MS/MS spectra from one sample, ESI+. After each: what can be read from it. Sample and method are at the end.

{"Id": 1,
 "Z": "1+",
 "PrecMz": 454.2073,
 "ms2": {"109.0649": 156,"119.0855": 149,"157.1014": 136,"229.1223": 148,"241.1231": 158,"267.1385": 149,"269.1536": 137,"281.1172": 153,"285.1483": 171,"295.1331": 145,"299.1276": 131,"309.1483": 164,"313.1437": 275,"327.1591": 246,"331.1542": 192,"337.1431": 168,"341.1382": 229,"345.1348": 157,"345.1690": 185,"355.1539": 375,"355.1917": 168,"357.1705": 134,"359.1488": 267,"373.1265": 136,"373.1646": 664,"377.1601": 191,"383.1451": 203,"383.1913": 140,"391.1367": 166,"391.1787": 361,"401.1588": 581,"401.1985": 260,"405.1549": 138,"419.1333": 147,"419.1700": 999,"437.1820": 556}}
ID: Likely formula C22H28O9 ([M+NH4]+, ion C22H32NO9+). Likely class: Prenol lipids. RT = 346 s.
Assigned peaks: m/z 109.0649 C7H9O+; m/z 119.0855 C9H11+; m/z 157.1014 C12H13+; m/z 229.1223 C15H17O2+; m/z 241.1231 C16H17O2+; m/z 269.1536 C18H21O2+; m/z 285.1483 C18H21O3+; m/z 295.1331 C19H19O3+; m/z 309.1483 C20H21O3+; m/z 313.1437 C19H21O4+; m/z 327.1591 C20H23O4+; m/z 331.1542 C19H23O5+; m/z 337.1431 C21H21O4+; m/z 341.1382 C20H21O5+; m/z 345.1690 C20H25O5+; m/z 355.1539 C21H23O5+ loss of CH9NO4; m/z 357.1705 C21H25O5+ loss of CH7NO4; m/z 359.1488 C20H23O6+ loss of C2H9NO3; m/z 373.1646 C21H25O6+ loss of CH7NO3; m/z 377.1601 C20H25O7+ loss of C2H7NO2; m/z 401.1588 C22H25O7+ loss of 2 H2O + NH3; m/z 405.1549 C21H25O8+ loss of CH7NO; m/z 419.1700 C22H27O8+ loss of H2O + NH3; m/z 437.1820 C22H29O9+ loss of NH3

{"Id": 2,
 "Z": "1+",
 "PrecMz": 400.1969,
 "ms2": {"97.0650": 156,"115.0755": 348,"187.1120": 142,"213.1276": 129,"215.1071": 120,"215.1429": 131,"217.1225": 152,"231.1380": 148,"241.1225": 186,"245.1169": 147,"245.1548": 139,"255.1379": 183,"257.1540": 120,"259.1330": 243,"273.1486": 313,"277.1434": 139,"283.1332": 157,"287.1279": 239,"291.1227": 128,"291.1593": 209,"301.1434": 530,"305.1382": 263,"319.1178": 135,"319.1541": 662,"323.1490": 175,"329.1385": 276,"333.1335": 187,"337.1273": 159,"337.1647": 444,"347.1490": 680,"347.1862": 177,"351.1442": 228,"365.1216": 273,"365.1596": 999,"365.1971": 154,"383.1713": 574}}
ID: Likely formula C19H26O8 ([M+NH4]+, ion C19H30NO8+). RT = 347 s.
Assigned peaks: m/z 97.0650 C6H9O+; m/z 115.0755 C6H11O2+; m/z 187.1120 C13H15O+; m/z 213.1276 C15H17O+; m/z 215.1071 C14H15O2+; m/z 215.1429 C15H19O+; m/z 217.1225 C14H17O2+; m/z 231.1380 C15H19O2+; m/z 241.1225 C16H17O2+; m/z 245.1548 C16H21O2+; m/z 255.1379 C17H19O2+; m/z 257.1540 C17H21O2+; m/z 259.1330 C16H19O3+; m/z 273.1486 C17H21O3+; m/z 277.1434 C16H21O4+; m/z 283.1332 C18H19O3+; m/z 287.1279 C17H19O4+; m/z 291.1227 C16H19O5+; m/z 291.1593 C17H23O4+; m/z 301.1434 C18H21O4+ loss of CH9NO4; m/z 305.1382 C17H21O5+ loss of C2H9NO3; m/z 319.1178 C17H19O6+ loss of C2H11NO2; m/z 319.1541 C18H23O5+ loss of CH7NO3; m/z 323.1490 C17H23O6+ loss of C2H7NO2; m/z 329.1385 C19H21O5+ loss of H9NO3; m/z 333.1335 C18H21O6+ loss of CH9NO2; m/z 337.1647 C18H25O6+ loss of CH5NO2; m/z 347.1490 C19H23O6+ loss of 2 H2O + NH3; m/z 351.1442 C18H23O7+ loss of CH7NO; m/z 365.1596 C19H25O7+ loss of H2O + NH3; m/z 383.1713 C19H27O8+ loss of NH3

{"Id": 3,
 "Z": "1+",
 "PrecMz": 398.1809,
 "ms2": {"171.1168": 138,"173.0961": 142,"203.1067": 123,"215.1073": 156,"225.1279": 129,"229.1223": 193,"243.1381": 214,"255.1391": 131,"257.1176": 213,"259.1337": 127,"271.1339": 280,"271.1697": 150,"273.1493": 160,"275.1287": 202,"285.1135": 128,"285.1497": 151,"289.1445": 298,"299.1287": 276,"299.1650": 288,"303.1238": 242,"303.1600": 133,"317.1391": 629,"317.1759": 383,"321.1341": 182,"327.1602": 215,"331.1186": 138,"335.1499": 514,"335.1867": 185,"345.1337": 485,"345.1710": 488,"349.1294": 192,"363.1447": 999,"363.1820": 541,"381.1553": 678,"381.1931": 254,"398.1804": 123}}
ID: Likely formula C19H24O8 ([M+NH4]+, ion C19H28NO8+). RT = 347 s.
Assigned peaks: m/z 171.1168 C13H15+; m/z 173.0961 C12H13O+; m/z 203.1067 C13H15O2+; m/z 215.1073 C14H15O2+; m/z 225.1279 C16H17O+; m/z 229.1223 C15H17O2+; m/z 243.1381 C16H19O2+; m/z 255.1391 C17H19O2+; m/z 257.1176 C16H17O3+; m/z 259.1337 C16H19O3+; m/z 271.1339 C17H19O3+; m/z 271.1697 C18H23O2+; m/z 273.1493 C17H21O3+; m/z 275.1287 C16H19O4+; m/z 285.1497 C18H21O3+; m/z 289.1445 C17H21O4+; m/z 299.1287 C18H19O4+ loss of CH9NO4; m/z 303.1238 C17H19O5+ loss of C2H9NO3; m/z 303.1600 C18H23O4+ loss of CH5NO4; m/z 317.1391 C18H21O5+ loss of CH7NO3; m/z 321.1341 C17H21O6+ loss of C2H7NO2; m/z 331.1186 C18H19O6+ loss of CH9NO2; m/z 335.1499 C18H23O6+ loss of CH5NO2; m/z 345.1337 C19H21O6+ loss of 2 H2O + NH3; m/z 349.1294 C18H21O7+ loss of CH7NO; m/z 363.1447 C19H23O7+ loss of H2O + NH3; m/z 381.1553 C19H25O8+ loss of NH3; m/z 398.1804 C19H28NO8+ (precursor)

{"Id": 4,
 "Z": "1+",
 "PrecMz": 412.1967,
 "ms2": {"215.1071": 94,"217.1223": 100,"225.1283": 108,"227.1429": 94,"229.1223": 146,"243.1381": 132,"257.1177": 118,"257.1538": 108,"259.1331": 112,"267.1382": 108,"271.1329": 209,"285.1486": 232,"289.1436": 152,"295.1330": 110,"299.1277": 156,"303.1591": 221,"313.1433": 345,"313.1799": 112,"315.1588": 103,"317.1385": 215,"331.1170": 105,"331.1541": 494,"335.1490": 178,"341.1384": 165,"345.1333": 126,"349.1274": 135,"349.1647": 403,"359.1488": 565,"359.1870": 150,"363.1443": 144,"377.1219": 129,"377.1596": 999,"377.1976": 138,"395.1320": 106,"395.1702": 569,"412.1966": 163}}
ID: Likely formula C20H26O8 ([M+NH4]+, ion C20H30NO8+). RT = 348 s.
Assigned peaks: m/z 215.1071 C14H15O2+; m/z 217.1223 C14H17O2+; m/z 225.1283 C16H17O+; m/z 227.1429 C16H19O+; m/z 229.1223 C15H17O2+; m/z 243.1381 C16H19O2+; m/z 257.1538 C17H21O2+; m/z 259.1331 C16H19O3+; m/z 267.1382 C18H19O2+; m/z 271.1329 C17H19O3+; m/z 285.1486 C18H21O3+; m/z 289.1436 C17H21O4+; m/z 295.1330 C19H19O3+; m/z 299.1277 C18H19O4+; m/z 303.1591 C18H23O4+; m/z 313.1433 C19H21O4+ loss of CH9NO4; m/z 315.1588 C19H23O4+ loss of CH7NO4; m/z 317.1385 C18H21O5+ loss of C2H9NO3; m/z 331.1170 C18H19O6+ loss of C2H11NO2; m/z 331.1541 C19H23O5+ loss of CH7NO3; m/z 335.1490 C18H23O6+ loss of C2H7NO2; m/z 341.1384 C20H21O5+ loss of H9NO3; m/z 345.1333 C19H21O6+ loss of CH9NO2; m/z 349.1274 C18H21O7+ loss of C2H9NO; m/z 349.1647 C19H25O6+ loss of CH5NO2; m/z 359.1488 C20H23O6+ loss of 2 H2O + NH3; m/z 363.1443 C19H23O7+ loss of CH7NO; m/z 377.1596 C20H25O7+ loss of H2O + NH3; m/z 395.1702 C20H27O8+ loss of NH3; m/z 412.1966 C20H30NO8+ (precursor)

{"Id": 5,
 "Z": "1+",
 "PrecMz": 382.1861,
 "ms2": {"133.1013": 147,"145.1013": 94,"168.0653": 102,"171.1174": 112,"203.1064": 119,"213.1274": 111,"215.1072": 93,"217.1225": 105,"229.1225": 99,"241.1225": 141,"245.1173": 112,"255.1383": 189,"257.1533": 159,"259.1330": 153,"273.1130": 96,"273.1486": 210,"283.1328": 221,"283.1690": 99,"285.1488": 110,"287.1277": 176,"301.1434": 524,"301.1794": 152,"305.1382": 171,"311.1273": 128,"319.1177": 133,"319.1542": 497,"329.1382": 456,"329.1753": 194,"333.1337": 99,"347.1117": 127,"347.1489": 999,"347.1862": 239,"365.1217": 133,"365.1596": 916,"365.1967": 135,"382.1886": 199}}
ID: Likely formula C19H24O7 ([M+NH4]+, ion C19H28NO7+). RT = 349 s.
Assigned peaks: m/z 133.1013 C10H13+; m/z 145.1013 C11H13+; m/z 168.0653 C8H10NO3+; m/z 171.1174 C13H15+; m/z 203.1064 C13H15O2+; m/z 213.1274 C15H17O+; m/z 215.1072 C14H15O2+; m/z 217.1225 C14H17O2+; m/z 229.1225 C15H17O2+; m/z 241.1225 C16H17O2+; m/z 245.1173 C15H17O3+; m/z 255.1383 C17H19O2+; m/z 257.1533 C17H21O2+; m/z 259.1330 C16H19O3+; m/z 273.1130 C16H17O4+; m/z 273.1486 C17H21O3+; m/z 283.1328 C18H19O3+ loss of CH9NO4; m/z 285.1488 C18H21O3+ loss of CH7NO4; m/z 287.1277 C17H19O4+ loss of C2H9NO3; m/z 301.1434 C18H21O4+ loss of CH7NO3; m/z 305.1382 C17H21O5+ loss of C2H7NO2; m/z 311.1273 C19H19O4+ loss of H9NO3; m/z 319.1177 C17H19O6+ loss of C2H9NO; m/z 319.1542 C18H23O5+ loss of CH5NO2; m/z 329.1382 C19H21O5+ loss of 2 H2O + NH3; m/z 333.1337 C18H21O6+ loss of CH7NO; m/z 347.1489 C19H23O6+ loss of H2O + NH3; m/z 365.1596 C19H25O7+ loss of NH3; m/z 382.1886 C19H28NO7+ (precursor)

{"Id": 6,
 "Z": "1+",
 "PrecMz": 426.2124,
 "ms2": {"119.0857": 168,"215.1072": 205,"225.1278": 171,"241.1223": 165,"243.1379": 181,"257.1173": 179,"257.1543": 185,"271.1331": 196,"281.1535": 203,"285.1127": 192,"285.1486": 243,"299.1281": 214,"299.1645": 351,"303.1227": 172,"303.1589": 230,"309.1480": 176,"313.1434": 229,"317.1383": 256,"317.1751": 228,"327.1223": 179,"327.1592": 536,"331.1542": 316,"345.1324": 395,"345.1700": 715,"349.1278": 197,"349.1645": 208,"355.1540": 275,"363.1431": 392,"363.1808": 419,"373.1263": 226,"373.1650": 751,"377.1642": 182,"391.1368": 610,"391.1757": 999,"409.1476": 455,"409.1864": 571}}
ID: Likely formula C21H28O8 ([M+NH4]+, ion C21H32NO8+). RT = 350 s.
Assigned peaks: m/z 119.0857 C9H11+; m/z 215.1072 C14H15O2+; m/z 225.1278 C16H17O+; m/z 243.1379 C16H19O2+; m/z 257.1543 C17H21O2+; m/z 281.1535 C19H21O2+; m/z 285.1486 C18H21O3+; m/z 299.1281 C18H19O4+; m/z 299.1645 C19H23O3+; m/z 303.1589 C18H23O4+; m/z 309.1480 C20H21O3+; m/z 313.1434 C19H21O4+; m/z 317.1383 C18H21O5+; m/z 317.1751 C19H25O4+; m/z 327.1223 C19H19O5+ loss of C2H13NO3; m/z 327.1592 C20H23O4+ loss of CH9NO4; m/z 331.1542 C19H23O5+ loss of C2H9NO3; m/z 345.1700 C20H25O5+ loss of CH7NO3; m/z 349.1278 C18H21O7+ loss of C3H11NO; m/z 349.1645 C19H25O6+ loss of C2H7NO2; m/z 355.1540 C21H23O5+ loss of H9NO3; m/z 363.1431 C19H23O7+ loss of C2H9NO; m/z 363.1808 C20H27O6+ loss of CH5NO2; m/z 373.1650 C21H25O6+ loss of 2 H2O + NH3; m/z 391.1757 C21H27O7+ loss of H2O + NH3; m/z 409.1864 C21H29O8+ loss of NH3

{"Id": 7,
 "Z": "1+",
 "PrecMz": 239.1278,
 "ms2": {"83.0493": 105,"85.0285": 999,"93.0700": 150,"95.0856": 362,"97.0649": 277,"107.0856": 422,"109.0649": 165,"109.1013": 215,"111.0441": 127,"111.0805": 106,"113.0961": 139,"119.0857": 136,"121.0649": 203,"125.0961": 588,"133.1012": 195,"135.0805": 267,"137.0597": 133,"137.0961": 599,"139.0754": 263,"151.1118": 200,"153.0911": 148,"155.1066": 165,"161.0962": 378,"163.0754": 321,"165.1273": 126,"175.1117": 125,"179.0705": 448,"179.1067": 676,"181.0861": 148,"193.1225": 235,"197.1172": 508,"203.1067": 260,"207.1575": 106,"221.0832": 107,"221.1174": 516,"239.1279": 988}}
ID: The ion is C13H19O4+. RT = 351 s.
Assigned peaks: m/z 83.0493 C5H7O+; m/z 85.0285 C4H5O2+; m/z 93.0700 C7H9+; m/z 95.0856 C7H11+; m/z 97.0649 C6H9O+; m/z 107.0856 C8H11+; m/z 109.0649 C7H9O+; m/z 109.1013 C8H13+; m/z 111.0441 C6H7O2+; m/z 111.0805 C7H11O+; m/z 113.0961 C7H13O+; m/z 119.0857 C9H11+; m/z 121.0649 C8H9O+; m/z 125.0961 C8H13O+; m/z 133.1012 C10H13+; m/z 135.0805 C9H11O+; m/z 137.0597 C8H9O2+; m/z 137.0961 C9H13O+; m/z 139.0754 C8H11O2+; m/z 151.1118 C10H15O+ loss of C3H4O3; m/z 153.0911 C9H13O2+ loss of C4H6O2; m/z 155.1066 C9H15O2+ loss of C4H4O2; m/z 161.0962 C11H13O+ loss of C2H6O3; m/z 163.0754 C10H11O2+ loss of C3H8O2; m/z 165.1273 C11H17O+ loss of C2H2O3; m/z 175.1117 C12H15O+ loss of CH2O2 + H2O; m/z 179.0705 C10H11O3+ loss of C3H8O; m/z 179.1067 C11H15O2+ loss of C2H4O2; m/z 181.0861 C10H13O3+ loss of C3H6O; m/z 193.1225 C12H17O2+ loss of CH2O2; m/z 197.1172 C11H17O3+ loss of C2H2O; m/z 203.1067 C13H15O2+ loss of 2 H2O; m/z 221.1174 C13H17O3+ loss of H2O; m/z 239.1279 C13H19O4+ (precursor)

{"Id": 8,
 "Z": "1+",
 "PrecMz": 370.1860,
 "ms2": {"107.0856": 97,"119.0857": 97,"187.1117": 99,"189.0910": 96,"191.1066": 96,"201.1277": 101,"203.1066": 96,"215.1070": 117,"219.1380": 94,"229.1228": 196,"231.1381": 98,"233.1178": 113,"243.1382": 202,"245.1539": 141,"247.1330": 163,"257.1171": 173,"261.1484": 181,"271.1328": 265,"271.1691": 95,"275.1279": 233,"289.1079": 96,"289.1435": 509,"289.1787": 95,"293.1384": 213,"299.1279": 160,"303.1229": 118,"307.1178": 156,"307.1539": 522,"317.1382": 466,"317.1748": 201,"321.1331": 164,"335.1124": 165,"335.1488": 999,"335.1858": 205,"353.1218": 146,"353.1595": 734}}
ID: Likely formula C18H24O7 ([M+NH4]+, ion C18H28NO7+). RT = 351 s.
Assigned peaks: m/z 107.0856 C8H11+; m/z 119.0857 C9H11+; m/z 187.1117 C13H15O+; m/z 189.0910 C12H13O2+; m/z 191.1066 C12H15O2+; m/z 201.1277 C14H17O+; m/z 203.1066 C13H15O2+; m/z 219.1380 C14H19O2+; m/z 229.1228 C15H17O2+; m/z 231.1381 C15H19O2+; m/z 233.1178 C14H17O3+; m/z 243.1382 C16H19O2+; m/z 245.1539 C16H21O2+; m/z 247.1330 C15H19O3+; m/z 257.1171 C16H17O3+; m/z 261.1484 C16H21O3+; m/z 271.1328 C17H19O3+ loss of CH9NO4; m/z 275.1279 C16H19O4+ loss of C2H9NO3; m/z 289.1079 C16H17O5+ loss of C2H11NO2; m/z 289.1435 C17H21O4+ loss of CH7NO3; m/z 293.1384 C16H21O5+ loss of C2H7NO2; m/z 299.1279 C18H19O4+ loss of H9NO3; m/z 303.1229 C17H19O5+ loss of CH9NO2; m/z 307.1178 C16H19O6+ loss of C2H9NO; m/z 307.1539 C17H23O5+ loss of CH5NO2; m/z 317.1382 C18H21O5+ loss of 2 H2O + NH3; m/z 321.1331 C17H21O6+ loss of CH7NO; m/z 335.1488 C18H23O6+ loss of H2O + NH3; m/z 353.1595 C18H25O7+ loss of NH3

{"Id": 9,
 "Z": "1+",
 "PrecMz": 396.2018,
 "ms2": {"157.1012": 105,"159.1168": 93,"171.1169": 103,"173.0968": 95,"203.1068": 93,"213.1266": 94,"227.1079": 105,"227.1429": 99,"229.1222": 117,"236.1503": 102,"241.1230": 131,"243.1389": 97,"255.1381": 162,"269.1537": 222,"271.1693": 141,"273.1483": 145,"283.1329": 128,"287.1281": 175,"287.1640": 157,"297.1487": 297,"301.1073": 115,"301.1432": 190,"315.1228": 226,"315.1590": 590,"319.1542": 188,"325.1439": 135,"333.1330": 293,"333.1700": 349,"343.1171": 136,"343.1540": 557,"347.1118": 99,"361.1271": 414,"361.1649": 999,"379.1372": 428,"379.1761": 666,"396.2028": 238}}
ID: Likely formula C20H26O7 ([M+NH4]+, ion C20H30NO7+). RT = 351 s.
Assigned peaks: m/z 157.1012 C12H13+; m/z 159.1168 C12H15+; m/z 171.1169 C13H15+; m/z 173.0968 C12H13O+; m/z 203.1068 C13H15O2+; m/z 227.1429 C16H19O+; m/z 229.1222 C15H17O2+; m/z 236.1503 C10H22NO5+; m/z 243.1389 C16H19O2+; m/z 255.1381 C17H19O2+; m/z 269.1537 C18H21O2+; m/z 271.1693 C18H23O2+; m/z 273.1483 C17H21O3+; m/z 283.1329 C18H19O3+; m/z 287.1281 C17H19O4+; m/z 287.1640 C18H23O3+; m/z 297.1487 C19H21O3+ loss of CH9NO4; m/z 301.1073 C17H17O5+ loss of C3H13NO2; m/z 301.1432 C18H21O4+ loss of C2H9NO3; m/z 315.1228 C18H19O5+ loss of C2H11NO2; m/z 315.1590 C19H23O4+ loss of CH7NO3; m/z 319.1542 C18H23O5+ loss of C2H7NO2; m/z 325.1439 C20H21O4+ loss of H9NO3; m/z 333.1330 C18H21O6+ loss of C2H9NO; m/z 333.1700 C19H25O5+ loss of CH5NO2; m/z 343.1540 C20H23O5+ loss of 2 H2O + NH3; m/z 361.1649 C20H25O6+ loss of H2O + NH3; m/z 379.1761 C20H27O7+ loss of NH3; m/z 396.2028 C20H30NO7+ (precursor)

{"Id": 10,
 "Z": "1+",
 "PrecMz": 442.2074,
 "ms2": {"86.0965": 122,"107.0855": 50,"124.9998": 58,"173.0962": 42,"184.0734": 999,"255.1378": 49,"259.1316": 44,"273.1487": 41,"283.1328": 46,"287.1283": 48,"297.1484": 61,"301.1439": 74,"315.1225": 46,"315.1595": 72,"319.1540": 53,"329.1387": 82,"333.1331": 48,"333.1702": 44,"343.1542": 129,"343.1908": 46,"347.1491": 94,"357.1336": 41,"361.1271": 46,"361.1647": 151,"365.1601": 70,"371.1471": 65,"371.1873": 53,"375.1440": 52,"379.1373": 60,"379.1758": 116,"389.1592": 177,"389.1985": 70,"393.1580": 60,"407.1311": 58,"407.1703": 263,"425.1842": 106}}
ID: Formula only (level 4): ion C21H32NO9+; adduct uncertain. RT = 351 s.
Assigned peaks: m/z 107.0855 C8H11+; m/z 173.0962 C12H13O+; m/z 184.0734 C9H12O4+•; m/z 273.1487 C17H21O3+; m/z 283.1328 C18H19O3+; m/z 297.1484 C19H21O3+; m/z 301.1439 C18H21O4+; m/z 315.1225 C18H19O5+; m/z 315.1595 C19H23O4+; m/z 319.1540 C18H23O5+; m/z 329.1387 C19H21O5+; m/z 333.1331 C18H21O6+; m/z 333.1702 C19H25O5+; m/z 343.1542 C20H23O5+ loss of CH9NO4; m/z 347.1491 C19H23O6+ loss of C2H9NO3; m/z 357.1336 C20H21O6+ loss of CH11NO3; m/z 361.1647 C20H25O6+ loss of CH7NO3; m/z 365.1601 C19H25O7+ loss of C2H7NO2; m/z 375.1440 C20H23O7+ loss of CH9NO2; m/z 379.1758 C20H27O7+ loss of CH5NO2; m/z 389.1592 C21H25O7+ loss of 2 H2O + NH3; m/z 407.1703 C21H27O8+ loss of H2O + NH3

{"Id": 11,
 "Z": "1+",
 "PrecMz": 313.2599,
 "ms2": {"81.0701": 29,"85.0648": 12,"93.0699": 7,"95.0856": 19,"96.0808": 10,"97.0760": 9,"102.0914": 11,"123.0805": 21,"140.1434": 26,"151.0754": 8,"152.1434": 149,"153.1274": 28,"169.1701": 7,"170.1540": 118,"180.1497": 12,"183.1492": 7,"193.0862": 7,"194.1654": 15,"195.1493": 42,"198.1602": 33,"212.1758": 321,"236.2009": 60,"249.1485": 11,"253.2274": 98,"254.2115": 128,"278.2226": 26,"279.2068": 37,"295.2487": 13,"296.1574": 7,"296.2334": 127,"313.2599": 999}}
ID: Likely formula C16H32N4O2 ([M+H]+, ion C16H33N4O2+). RT = 352 s.
Assigned peaks: m/z 81.0701 C6H9+; m/z 95.0856 C7H11+; m/z 123.0805 C8H11O+; m/z 140.1434 C9H18N+; m/z 152.1434 C10H18N+; m/z 153.1274 C10H17O+; m/z 170.1540 C10H20NO+; m/z 194.1654 C11H20N3+; m/z 195.1493 C11H19N2O+; m/z 198.1602 C10H20N3O+; m/z 212.1758 C11H22N3O+; m/z 236.2009 C15H26NO+ loss of CH7N3O; m/z 253.2274 C15H29N2O+ loss of CH4N2O; m/z 254.2115 C15H28NO2+ loss of CH5N3; m/z 278.2226 C16H28N3O+ loss of H2O + NH3; m/z 296.2334 C16H30N3O2+ loss of NH3; m/z 313.2599 C16H33N4O2+ (precursor)

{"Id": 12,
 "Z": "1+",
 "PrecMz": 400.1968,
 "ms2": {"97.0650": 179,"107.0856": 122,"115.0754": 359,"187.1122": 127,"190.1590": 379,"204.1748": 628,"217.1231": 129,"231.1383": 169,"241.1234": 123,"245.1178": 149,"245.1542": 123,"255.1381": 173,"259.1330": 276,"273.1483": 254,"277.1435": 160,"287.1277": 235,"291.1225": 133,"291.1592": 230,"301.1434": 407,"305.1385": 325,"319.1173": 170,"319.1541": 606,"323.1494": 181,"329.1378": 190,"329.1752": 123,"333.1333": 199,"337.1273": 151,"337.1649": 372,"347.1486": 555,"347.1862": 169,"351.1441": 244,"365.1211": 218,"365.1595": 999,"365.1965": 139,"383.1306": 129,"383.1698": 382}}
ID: The ion is C19H30NO8+. RT = 353 s.
Assigned peaks: m/z 97.0650 C6H9O+; m/z 107.0856 C8H11+; m/z 115.0754 C6H11O2+; m/z 187.1122 C13H15O+; m/z 190.1590 C13H20N+; m/z 204.1748 C14H22N+; m/z 217.1231 C14H17O2+; m/z 231.1383 C15H19O2+; m/z 241.1234 C16H17O2+; m/z 245.1542 C16H21O2+; m/z 255.1381 C17H19O2+; m/z 259.1330 C16H19O3+; m/z 273.1483 C17H21O3+; m/z 277.1435 C16H21O4+; m/z 287.1277 C17H19O4+; m/z 291.1225 C16H19O5+; m/z 291.1592 C17H23O4+; m/z 301.1434 C18H21O4+ loss of CH9NO4; m/z 305.1385 C17H21O5+ loss of C2H9NO3; m/z 319.1173 C17H19O6+ loss of C2H11NO2; m/z 319.1541 C18H23O5+ loss of CH7NO3; m/z 323.1494 C17H23O6+ loss of C2H7NO2; m/z 329.1378 C19H21O5+ loss of H9NO3; m/z 333.1333 C18H21O6+ loss of CH9NO2; m/z 337.1649 C18H25O6+ loss of CH5NO2; m/z 347.1486 C19H23O6+ loss of 2 H2O + NH3; m/z 351.1441 C18H23O7+ loss of CH7NO; m/z 365.1595 C19H25O7+ loss of H2O + NH3; m/z 383.1698 C19H27O8+ loss of NH3

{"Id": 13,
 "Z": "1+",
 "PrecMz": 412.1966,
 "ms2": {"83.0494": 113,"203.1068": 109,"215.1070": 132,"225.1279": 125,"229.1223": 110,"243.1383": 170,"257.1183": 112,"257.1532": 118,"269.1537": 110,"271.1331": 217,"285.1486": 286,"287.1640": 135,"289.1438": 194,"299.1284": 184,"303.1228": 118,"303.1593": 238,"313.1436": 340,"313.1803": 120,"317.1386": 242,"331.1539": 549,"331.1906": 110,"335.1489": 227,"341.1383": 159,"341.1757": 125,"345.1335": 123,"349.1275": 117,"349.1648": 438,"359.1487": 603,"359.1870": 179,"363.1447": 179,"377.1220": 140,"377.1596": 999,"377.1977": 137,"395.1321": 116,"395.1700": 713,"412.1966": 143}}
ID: Likely formula C20H26O8 ([M+NH4]+, ion C20H30NO8+). RT = 354 s.
Assigned peaks: m/z 83.0494 C5H7O+; m/z 203.1068 C13H15O2+; m/z 215.1070 C14H15O2+; m/z 225.1279 C16H17O+; m/z 229.1223 C15H17O2+; m/z 243.1383 C16H19O2+; m/z 257.1532 C17H21O2+; m/z 269.1537 C18H21O2+; m/z 271.1331 C17H19O3+; m/z 285.1486 C18H21O3+; m/z 287.1640 C18H23O3+; m/z 289.1438 C17H21O4+; m/z 299.1284 C18H19O4+; m/z 303.1228 C17H19O5+; m/z 303.1593 C18H23O4+; m/z 313.1436 C19H21O4+ loss of CH9NO4; m/z 317.1386 C18H21O5+ loss of C2H9NO3; m/z 331.1539 C19H23O5+ loss of CH7NO3; m/z 335.1489 C18H23O6+ loss of C2H7NO2; m/z 341.1383 C20H21O5+ loss of H9NO3; m/z 345.1335 C19H21O6+ loss of CH9NO2; m/z 349.1275 C18H21O7+ loss of C2H9NO; m/z 349.1648 C19H25O6+ loss of CH5NO2; m/z 359.1487 C20H23O6+ loss of 2 H2O + NH3; m/z 363.1447 C19H23O7+ loss of CH7NO; m/z 377.1596 C20H25O7+ loss of H2O + NH3; m/z 395.1700 C20H27O8+ loss of NH3; m/z 412.1966 C20H30NO8+ (precursor)

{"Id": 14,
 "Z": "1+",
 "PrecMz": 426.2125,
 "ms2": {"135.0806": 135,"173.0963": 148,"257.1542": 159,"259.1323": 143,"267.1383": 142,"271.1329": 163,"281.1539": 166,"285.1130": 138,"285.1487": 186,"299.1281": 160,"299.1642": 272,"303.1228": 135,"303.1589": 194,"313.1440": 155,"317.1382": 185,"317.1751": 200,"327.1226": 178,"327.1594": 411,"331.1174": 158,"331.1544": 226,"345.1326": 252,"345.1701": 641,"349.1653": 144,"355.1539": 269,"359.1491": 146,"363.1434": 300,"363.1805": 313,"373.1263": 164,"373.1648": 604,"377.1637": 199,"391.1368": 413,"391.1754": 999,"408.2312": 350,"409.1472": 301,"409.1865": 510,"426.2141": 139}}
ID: Likely formula C21H28O8 ([M+NH4]+, ion C21H32NO8+). RT = 356 s.
Assigned peaks: m/z 135.0806 C9H11O+; m/z 173.0963 C12H13O+; m/z 257.1542 C17H21O2+; m/z 259.1323 C16H19O3+; m/z 267.1383 C18H19O2+; m/z 281.1539 C19H21O2+; m/z 285.1487 C18H21O3+; m/z 299.1281 C18H19O4+; m/z 299.1642 C19H23O3+; m/z 303.1589 C18H23O4+; m/z 313.1440 C19H21O4+; m/z 317.1382 C18H21O5+; m/z 317.1751 C19H25O4+; m/z 327.1226 C19H19O5+ loss of C2H13NO3; m/z 327.1594 C20H23O4+ loss of CH9NO4; m/z 331.1174 C18H19O6+ loss of C3H13NO2; m/z 331.1544 C19H23O5+ loss of C2H9NO3; m/z 345.1326 C19H21O6+ loss of C2H11NO2; m/z 345.1701 C20H25O5+ loss of CH7NO3; m/z 349.1653 C19H25O6+ loss of C2H7NO2; m/z 355.1539 C21H23O5+ loss of H9NO3; m/z 359.1491 C20H23O6+ loss of CH9NO2; m/z 363.1434 C19H23O7+ loss of C2H9NO; m/z 363.1805 C20H27O6+ loss of CH5NO2; m/z 373.1648 C21H25O6+ loss of 2 H2O + NH3; m/z 391.1754 C21H27O7+ loss of H2O + NH3; m/z 409.1865 C21H29O8+ loss of NH3; m/z 426.2141 C21H32NO8+ (precursor)

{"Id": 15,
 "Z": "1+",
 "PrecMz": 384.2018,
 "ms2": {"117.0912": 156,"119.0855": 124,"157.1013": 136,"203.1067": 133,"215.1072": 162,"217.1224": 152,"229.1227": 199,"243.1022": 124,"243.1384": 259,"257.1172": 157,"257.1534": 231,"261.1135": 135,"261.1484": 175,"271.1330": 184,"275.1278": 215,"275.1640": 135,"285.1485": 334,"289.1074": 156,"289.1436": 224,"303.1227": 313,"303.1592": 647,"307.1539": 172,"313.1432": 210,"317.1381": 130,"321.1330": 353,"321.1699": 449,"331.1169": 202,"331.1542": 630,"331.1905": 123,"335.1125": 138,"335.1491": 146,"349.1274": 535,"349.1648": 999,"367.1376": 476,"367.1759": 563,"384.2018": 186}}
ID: Likely formula C19H26O7 ([M+NH4]+, ion C19H30NO7+). RT = 356 s.
Assigned peaks: m/z 117.0912 C6H13O2+; m/z 119.0855 C9H11+; m/z 157.1013 C12H13+; m/z 203.1067 C13H15O2+; m/z 217.1224 C14H17O2+; m/z 243.1384 C16H19O2+; m/z 257.1172 C16H17O3+; m/z 257.1534 C17H21O2+; m/z 261.1484 C16H21O3+; m/z 271.1330 C17H19O3+; m/z 275.1278 C16H19O4+; m/z 275.1640 C17H23O3+; m/z 285.1485 C18H21O3+ loss of CH9NO4; m/z 289.1074 C16H17O5+ loss of C3H13NO2; m/z 289.1436 C17H21O4+ loss of C2H9NO3; m/z 303.1227 C17H19O5+ loss of C2H11NO2; m/z 303.1592 C18H23O4+ loss of CH7NO3; m/z 307.1539 C17H23O5+ loss of C2H7NO2; m/z 313.1432 C19H21O4+ loss of H9NO3; m/z 317.1381 C18H21O5+ loss of CH9NO2; m/z 321.1330 C17H21O6+ loss of C2H9NO; m/z 321.1699 C18H25O5+ loss of CH5NO2; m/z 331.1542 C19H23O5+ loss of 2 H2O + NH3; m/z 335.1491 C18H23O6+ loss of CH7NO; m/z 349.1648 C19H25O6+ loss of H2O + NH3; m/z 367.1759 C19H27O7+ loss of NH3; m/z 384.2018 C19H30NO7+ (precursor)

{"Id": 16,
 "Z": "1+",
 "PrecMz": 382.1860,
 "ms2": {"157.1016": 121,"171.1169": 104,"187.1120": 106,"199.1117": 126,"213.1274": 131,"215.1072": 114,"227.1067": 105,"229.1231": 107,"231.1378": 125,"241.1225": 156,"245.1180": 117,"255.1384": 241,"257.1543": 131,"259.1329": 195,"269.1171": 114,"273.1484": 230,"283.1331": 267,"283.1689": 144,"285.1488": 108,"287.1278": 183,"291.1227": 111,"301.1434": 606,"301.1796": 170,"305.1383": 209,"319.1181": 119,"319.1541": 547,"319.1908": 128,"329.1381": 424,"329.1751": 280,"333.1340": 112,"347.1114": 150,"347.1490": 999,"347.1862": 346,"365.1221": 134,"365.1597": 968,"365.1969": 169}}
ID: Likely formula C19H24O7 ([M+NH4]+, ion C19H28NO7+). RT = 356 s.
Assigned peaks: m/z 157.1016 C12H13+; m/z 171.1169 C13H15+; m/z 187.1120 C13H15O+; m/z 199.1117 C14H15O+; m/z 213.1274 C15H17O+; m/z 215.1072 C14H15O2+; m/z 229.1231 C15H17O2+; m/z 231.1378 C15H19O2+; m/z 241.1225 C16H17O2+; m/z 245.1180 C15H17O3+; m/z 255.1384 C17H19O2+; m/z 257.1543 C17H21O2+; m/z 259.1329 C16H19O3+; m/z 269.1171 C17H17O3+; m/z 273.1484 C17H21O3+; m/z 283.1331 C18H19O3+ loss of CH9NO4; m/z 285.1488 C18H21O3+ loss of CH7NO4; m/z 287.1278 C17H19O4+ loss of C2H9NO3; m/z 291.1227 C16H19O5+ loss of C3H9NO2; m/z 301.1434 C18H21O4+ loss of CH7NO3; m/z 305.1383 C17H21O5+ loss of C2H7NO2; m/z 319.1181 C17H19O6+ loss of C2H9NO; m/z 319.1541 C18H23O5+ loss of CH5NO2; m/z 329.1381 C19H21O5+ loss of 2 H2O + NH3; m/z 333.1340 C18H21O6+ loss of CH7NO; m/z 347.1490 C19H23O6+ loss of H2O + NH3; m/z 365.1597 C19H25O7+ loss of NH3

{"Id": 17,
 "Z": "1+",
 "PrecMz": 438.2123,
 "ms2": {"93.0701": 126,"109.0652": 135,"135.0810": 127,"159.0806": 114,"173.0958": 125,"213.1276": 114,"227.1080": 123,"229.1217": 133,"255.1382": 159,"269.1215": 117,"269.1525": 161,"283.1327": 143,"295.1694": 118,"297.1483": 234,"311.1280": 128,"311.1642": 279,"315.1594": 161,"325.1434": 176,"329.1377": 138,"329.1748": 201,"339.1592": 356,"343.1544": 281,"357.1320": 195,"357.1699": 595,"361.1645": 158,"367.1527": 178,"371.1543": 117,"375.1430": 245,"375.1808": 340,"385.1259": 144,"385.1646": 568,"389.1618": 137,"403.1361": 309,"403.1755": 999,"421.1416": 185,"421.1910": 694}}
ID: Likely formula C22H28O8 ([M+NH4]+, ion C22H32NO8+). RT = 356 s.
Assigned peaks: m/z 93.0701 C7H9+; m/z 109.0652 C7H9O+; m/z 135.0810 C9H11O+; m/z 159.0806 C11H11O+; m/z 173.0958 C12H13O+; m/z 213.1276 C15H17O+; m/z 229.1217 C15H17O2+; m/z 255.1382 C17H19O2+; m/z 295.1694 C20H23O2+; m/z 297.1483 C19H21O3+; m/z 311.1280 C19H19O4+; m/z 311.1642 C20H23O3+; m/z 315.1594 C19H23O4+; m/z 325.1434 C20H21O4+; m/z 329.1377 C19H21O5+; m/z 329.1748 C20H25O4+; m/z 339.1592 C21H23O4+ loss of CH9NO4; m/z 343.1544 C20H23O5+ loss of C2H9NO3; m/z 357.1699 C21H25O5+ loss of CH7NO3; m/z 361.1645 C20H25O6+ loss of C2H7NO2; m/z 375.1808 C21H27O6+ loss of CH5NO2; m/z 385.1646 C22H25O6+ loss of 2 H2O + NH3; m/z 403.1755 C22H27O7+ loss of H2O + NH3

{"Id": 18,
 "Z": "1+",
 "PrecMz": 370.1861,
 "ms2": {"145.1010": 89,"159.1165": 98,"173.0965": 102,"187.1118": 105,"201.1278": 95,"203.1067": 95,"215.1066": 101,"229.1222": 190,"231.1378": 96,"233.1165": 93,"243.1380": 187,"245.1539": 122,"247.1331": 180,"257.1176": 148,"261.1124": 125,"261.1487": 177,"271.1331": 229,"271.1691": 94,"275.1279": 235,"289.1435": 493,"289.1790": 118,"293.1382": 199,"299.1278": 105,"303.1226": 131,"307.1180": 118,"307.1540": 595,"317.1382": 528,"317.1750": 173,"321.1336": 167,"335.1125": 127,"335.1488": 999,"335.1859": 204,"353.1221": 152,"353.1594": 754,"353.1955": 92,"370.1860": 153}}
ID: Likely formula C18H24O7 ([M+NH4]+, ion C18H28NO7+). RT = 357 s.
Assigned peaks: m/z 145.1010 C11H13+; m/z 159.1165 C12H15+; m/z 173.0965 C12H13O+; m/z 187.1118 C13H15O+; m/z 201.1278 C14H17O+; m/z 203.1067 C13H15O2+; m/z 229.1222 C15H17O2+; m/z 231.1378 C15H19O2+; m/z 233.1165 C14H17O3+; m/z 243.1380 C16H19O2+; m/z 245.1539 C16H21O2+; m/z 247.1331 C15H19O3+; m/z 257.1176 C16H17O3+; m/z 261.1124 C15H17O4+; m/z 261.1487 C16H21O3+; m/z 271.1331 C17H19O3+ loss of CH9NO4; m/z 275.1279 C16H19O4+ loss of C2H9NO3; m/z 289.1435 C17H21O4+ loss of CH7NO3; m/z 293.1382 C16H21O5+ loss of C2H7NO2; m/z 299.1278 C18H19O4+ loss of H9NO3; m/z 303.1226 C17H19O5+ loss of CH9NO2; m/z 307.1180 C16H19O6+ loss of C2H9NO; m/z 307.1540 C17H23O5+ loss of CH5NO2; m/z 317.1382 C18H21O5+ loss of 2 H2O + NH3; m/z 321.1336 C17H21O6+ loss of CH7NO; m/z 335.1488 C18H23O6+ loss of H2O + NH3; m/z 353.1594 C18H25O7+ loss of NH3; m/z 370.1860 C18H28NO7+ (precursor)

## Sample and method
Source given for the study: Ocean Environmental Samples
Instrument: Q Exactive
Run details: method: Q Exactive
Study: 220420 EcoHABMBARI0421 EnvMetabOrbi
